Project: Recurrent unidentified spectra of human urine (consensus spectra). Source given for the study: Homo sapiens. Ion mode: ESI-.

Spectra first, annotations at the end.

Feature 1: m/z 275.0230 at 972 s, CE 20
- small (<5%): 147.0480 162.0225 185.8840 196.0433 207.0634
- medium (5-25%): 180.0422 196.0692 275.0229 [C10H11O7S- (precursor)]
- large (>25%): 195.0658 [C10H11O4-]
Feature 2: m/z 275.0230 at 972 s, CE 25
- small (<5%): 147.0481 162.0225 185.8840 196.0433 203.0021 207.0633
- medium (5-25%): 180.0422 [C9H8O4-•] 196.0692 275.0229 [C10H11O7S- (precursor)]
- large (>25%): 195.0657 [C10H11O4-]
Feature 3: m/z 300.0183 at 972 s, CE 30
- small (<5%): 79.9566 133.0652 147.0445 149.0794 221.0646 256.0282 [C10H10NO5S-]
- medium (5-25%): 119.0495 [C8H7O-] 177.0745 300.0181 [C11H10NO7S- (precursor)]
- large (>25%): 148.0761 [C9H10NO-] 176.0711 [C10H10NO2-] 220.0611 [C11H10NO4-]
Feature 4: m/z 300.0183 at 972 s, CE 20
- small (<5%): 148.0762 [C9H10NO-] 177.0745 221.0646 257.0317
- medium (5-25%): 256.0282 [C10H10NO5S-]
- large (>25%): 176.0711 [C10H10NO2-] 220.0611 [C11H10NO4-] 300.0181 [C11H10NO7S- (precursor)]
Feature 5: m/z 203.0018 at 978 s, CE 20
- small (<5%): 123.0081 124.0480
- medium (5-25%): 108.0212 [C6H4O2-•] 184.8763
- large (>25%): 79.9569 123.0447 [C7H7O2-] 203.0017 [C7H7O5S- (precursor)]
Feature 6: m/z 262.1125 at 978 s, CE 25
- small (<5%): 76.0223 79.9570 145.0615
- medium (5-25%): 103.9312 135.0447 [C8H7O2-] 147.9212 149.9365 152.0351 175.0798 [C8H15O2S-] 183.0485 [C9H11O2S-] 216.1028 234.0083
- large (>25%): 120.0124 [C3H6NO2S-] 262.1112 [C11H20NO4S- (precursor)]
Feature 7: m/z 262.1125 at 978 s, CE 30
- small (<5%): 59.0135 76.0223 80.9648 91.9310 93.9465 118.9659 126.9046 144.9454 145.0614 146.0610 149.9366 180.0663 191.0708 234.1132
- medium (5-25%): 79.9571 96.9600 [HO4S-] 103.9313 135.0450 [C8H7O2-] 147.9212 149.0603 [C9H9O2-] 152.0349 175.0799 [C8H15O2S-] 183.0486 [C9H11O2S-] 216.1031 234.0084
- large (>25%): 120.0124 [C3H6NO2S-] 262.1118 [C11H20NO4S- (precursor)]
Feature 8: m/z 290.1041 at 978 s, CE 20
- small (<5%): 84.0088 127.0222 154.0507 154.8982 174.9559 258.0773
- medium (5-25%): 114.0195 [C4H4NO3-] 160.0529 161.0606 [C10H9O2-] 201.0557 [C12H9O3-] 203.0588 204.0666 [C11H10NO3-]
- large (>25%): 175.0764 [C11H11O2-] 218.0823 [C12H12NO3-] 290.1036 [C15H16NO5- (precursor)]
Feature 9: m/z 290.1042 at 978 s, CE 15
- small (<5%): 127.0222 154.0508 154.8982 161.0606 164.9270 174.9558 201.0556 [C12H9O3-] 203.0589 203.1111 223.0071 246.0310 258.0774 [C14H12NO4-]
- medium (5-25%): 114.0195 [C4H4NO3-] 204.0667 [C11H10NO3-] 218.0824 [C12H12NO3-]
- large (>25%): 175.0764 [C11H11O2-] 290.1037 [C15H16NO5- (precursor)]
Feature 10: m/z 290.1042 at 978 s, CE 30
- small (<5%): 79.9571 80.9649 114.0194 136.0402 [C7H6NO2-] 143.0501 [C10H7O-] 154.8981 182.1266 203.1110 246.0310 260.0607
- medium (5-25%): 127.0222 135.0450 [C8H7O2-] 159.0451 [C10H7O2-] 161.0608 [C10H9O2-] 191.0713 [C11H11O3-] 201.0557 [C12H9O3-] 202.0509 [C11H8NO3-] 204.0667 [C11H10NO3-] 290.1067 [C15H16NO5- (precursor)]
- large (>25%): 160.0529 [C10H8O2-•] 175.0764 [C11H11O2-] 203.0588 [C11H9NO3-•] 218.0823 [C12H12NO3-]
Feature 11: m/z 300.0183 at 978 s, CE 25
- small (<5%): 119.0495 147.0445
- medium (5-25%): 148.0761 [C9H10NO-] 177.0745 221.0645 256.0282 [C10H10NO5S-]
- large (>25%): 176.0711 [C10H10NO2-] 220.0611 [C11H10NO4-] 300.0181 [C11H10NO7S- (precursor)]
Feature 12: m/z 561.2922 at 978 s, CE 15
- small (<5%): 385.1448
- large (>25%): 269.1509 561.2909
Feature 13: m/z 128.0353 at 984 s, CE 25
- small (<5%): 82.0295 [C4H4NO-] 84.0451 [C4H6NO-] 99.9367
- large (>25%): 128.0352 [C5H6NO3- (precursor)]
Feature 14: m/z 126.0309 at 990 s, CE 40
- small (<5%): 65.9982 [C3NO-]
- medium (5-25%): 69.0091 [C2HN2O-] 97.0656 98.0358 [C3H4N3O-] 121.0656 122.0688 123.0813 124.0849 126.0305 [C4H4N3O2- (precursor)]
- large (>25%): 55.0300 [C2H3N2-]
Feature 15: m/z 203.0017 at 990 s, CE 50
- small (<5%): 109.0245
- medium (5-25%): 123.0446 [C7H7O2-] 184.8761
- large (>25%): 79.9568 108.0211 [C6H4O2-•]
Feature 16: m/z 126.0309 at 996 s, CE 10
- small (<5%): 55.0300 [C2H3N2-] 98.0359 [C3H4N3O-]
- large (>25%): 126.0308 [C4H4N3O2- (precursor)]
Feature 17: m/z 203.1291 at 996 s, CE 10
- small (<5%): 59.0136 [C2H3O2-] 123.1178 [C9H15-] 156.9554 157.1233 [C9H17O2-] 184.8764 184.9503
- medium (5-25%): 185.1183 [C10H17O3-]
- large (>25%): 203.1289 [C10H19O4- (precursor)]
Feature 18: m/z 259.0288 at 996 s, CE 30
- small (<5%): 102.9487
- medium (5-25%): 135.0814 [C9H11O-] 259.0284 [C10H11O6S- (precursor)]
- large (>25%): 179.0713 [C10H11O3-]
Feature 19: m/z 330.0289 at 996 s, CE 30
- small (<5%): 74.0238 134.0365 179.0901 190.0501 192.0616 251.0915 286.0385
- medium (5-25%): 79.9565 100.0032 [C3H2NO3-] 148.0523 149.0602 [C9H9O2-] 163.0631 [C9H9NO2-•] 177.0549 [C10H9O3-] 207.0851 251.0749 330.0285 [C12H12NO8S- (precursor)]
- large (>25%): 178.0867 [C10H12NO2-] 191.0582 [C10H9NO3-•] 206.0816 [C11H12NO3-] 250.0716 [C12H12NO5-]
Feature 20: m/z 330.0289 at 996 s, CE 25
- small (<5%): 79.9566 100.0032 [C3H2NO3-] 148.0522 149.0603 163.0632 177.0550
- medium (5-25%): 178.0867 [C10H12NO2-] 191.0582 [C10H9NO3-•] 207.0852 251.0751 286.0383 [C11H12NO6S-]
- large (>25%): 206.0817 [C11H12NO3-] 250.0717 [C12H12NO5-] 330.0285 [C12H12NO8S- (precursor)]
Feature 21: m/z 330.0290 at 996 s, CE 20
- small (<5%): 79.9565 100.0032 178.0868 [C10H12NO2-] 191.0582 207.0851
- medium (5-25%): 206.0817 [C11H12NO3-] 251.0752 286.0383 [C11H12NO6S-]
- large (>25%): 250.0717 [C12H12NO5-] 330.0286 [C12H12NO8S- (precursor)]
Feature 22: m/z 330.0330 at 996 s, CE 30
- medium (5-25%): 134.0611 [C8H8NO-] 294.0557 [C12H12N3O4S-]
- large (>25%): 198.0231 [C8H8NO3S-]

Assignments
1 (275.0230): C10H11O7S-; most likely C10H12O7S as [M-H]-. No structure assigned. Confidence 0.98.
2 (275.0230): C10H11O7S-; most likely C10H12O7S as [M-H]-. No structure assigned.
3 (300.0183): C11H10NO7S-; most likely C11H11NO7S as [M-H]-. No structure assigned. Class: Carboxylic acids and derivatives. Confidence 0.99.
Ranked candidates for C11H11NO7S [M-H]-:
  2-[[(E)-3-(3-sulfooxyphenyl)prop-2-enoyl]amino]acetic acid, O=C(O)CNC(=O)C=Cc1cccc(OS(=O)(=O)O)c1, p=0.50
  not listed, p=0.50
4 (300.0183): C11H10NO7S-; most likely C11H11NO7S as [M-H]-. No structure assigned. Confidence 0.99.
Ranked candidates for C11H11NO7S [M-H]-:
  2-[[(E)-3-(3-sulfooxyphenyl)prop-2-enoyl]amino]acetic acid, O=C(O)CNC(=O)C=Cc1cccc(OS(=O)(=O)O)c1, p=0.50
  not listed, p=0.50
5 (203.0018): C7H7O5S-; most likely C7H8O5S as [M-H]-. No structure assigned. Class: Organic sulfuric acids and derivatives. Confidence 0.99.
Ranked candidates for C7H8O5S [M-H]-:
  2-Methoxyphenol sulfate, COc1ccccc1OS(=O)(=O)O, p=0.26
  3-Methoxyphenol sulfate, COc1cccc(OS(=O)(=O)O)c1, p=0.07
  not listed, p=0.67
6 (262.1125): C11H20NO4S-; most likely C11H21NO4S as [M-H]-. No structure assigned. Confidence 0.96.
Ranked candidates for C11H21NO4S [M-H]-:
  CCCCCC(CC(=O)O)SCC(N)C(=O)O (in silico), p=0.18
  not listed, p=0.82
7 (262.1125): C11H20NO4S-; most likely C11H21NO4S as [M-H]-. No structure assigned.
Ranked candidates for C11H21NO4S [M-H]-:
  CCCCCC(CC(=O)O)SCC(N)C(=O)O (in silico), p=0.18
  not listed, p=0.82
8 (290.1041): C15H16NO5-; most likely C15H17NO5 as [M-H]-. No structure assigned.
Ranked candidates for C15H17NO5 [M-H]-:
  COc1cc(C=CC=CC(=O)NCCC(=O)O)ccc1O (in silico), p=0.11
  not listed, p=0.89
9 (290.1042): The ion is C15H16NO5-. Confidence 0.98.
10 (290.1042): C15H16NO5-; most likely C15H17NO5 as [M-H]-. No structure assigned. Confidence 0.93.
Ranked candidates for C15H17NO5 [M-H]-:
  COc1cc(C=CC=CC(=O)NCCC(=O)O)ccc1O (in silico), p=0.11
  not listed, p=0.89
11 (300.0183): C11H10NO7S-; most likely C11H11NO7S as [M-H]-. No structure assigned.
Ranked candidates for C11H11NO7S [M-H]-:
  2-[[(E)-3-(3-sulfooxyphenyl)prop-2-enoyl]amino]acetic acid, O=C(O)CNC(=O)C=Cc1cccc(OS(=O)(=O)O)c1, p=0.50
  not listed, p=0.50
12 (561.2922): The ion is C26H42N4NaO8-. This ion alone may not settle the call.
13 (128.0353): The ion is C5H6NO3-. Confidence 1.00.
14 (126.0309): The ion is C4H4N3O2-. Confidence 1.00.
15 (203.0017): C7H7O5S-; most likely C7H8O5S as [M-H]-. No structure assigned.
Ranked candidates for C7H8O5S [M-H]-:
  2-Methoxyphenol sulfate, COc1ccccc1OS(=O)(=O)O, p=0.12
  3-Methoxyphenol sulfate, COc1cccc(OS(=O)(=O)O)c1, p=0.03
  not listed, p=0.85
16 (126.0309): The ion is C4H4N3O2-.
17 (203.1291): The ion is C10H19O4-.
18 (259.0288): C10H11O6S-; most likely C10H12O6S as [M-H]-. No structure assigned.
19 (330.0289): C12H12NO8S-; most likely C12H13NO8S as [M-H]-. No structure assigned.
20 (330.0289): C12H12NO8S-; most likely C12H13NO8S as [M-H]-. No structure assigned. Class: Carboxylic acids and derivatives. Confidence 1.00.
21 (330.0290): C12H12NO8S-; most likely C12H13NO8S as [M-H]-. No structure assigned.
22 (330.0330): [M+Cl]- of C12H13N3O4S: Acetyl-sulfamethoxazole, CC(=O)Nc1ccc(S(=O)(=O)Nc2cc(C)on2)cc1. Class: Benzene and substituted derivatives.
Ranked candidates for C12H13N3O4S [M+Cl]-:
  Acetyl-sulfamethoxazole, CC(=O)Nc1ccc(S(=O)(=O)Nc2cc(C)on2)cc1, p=0.92
  not listed, p=0.08
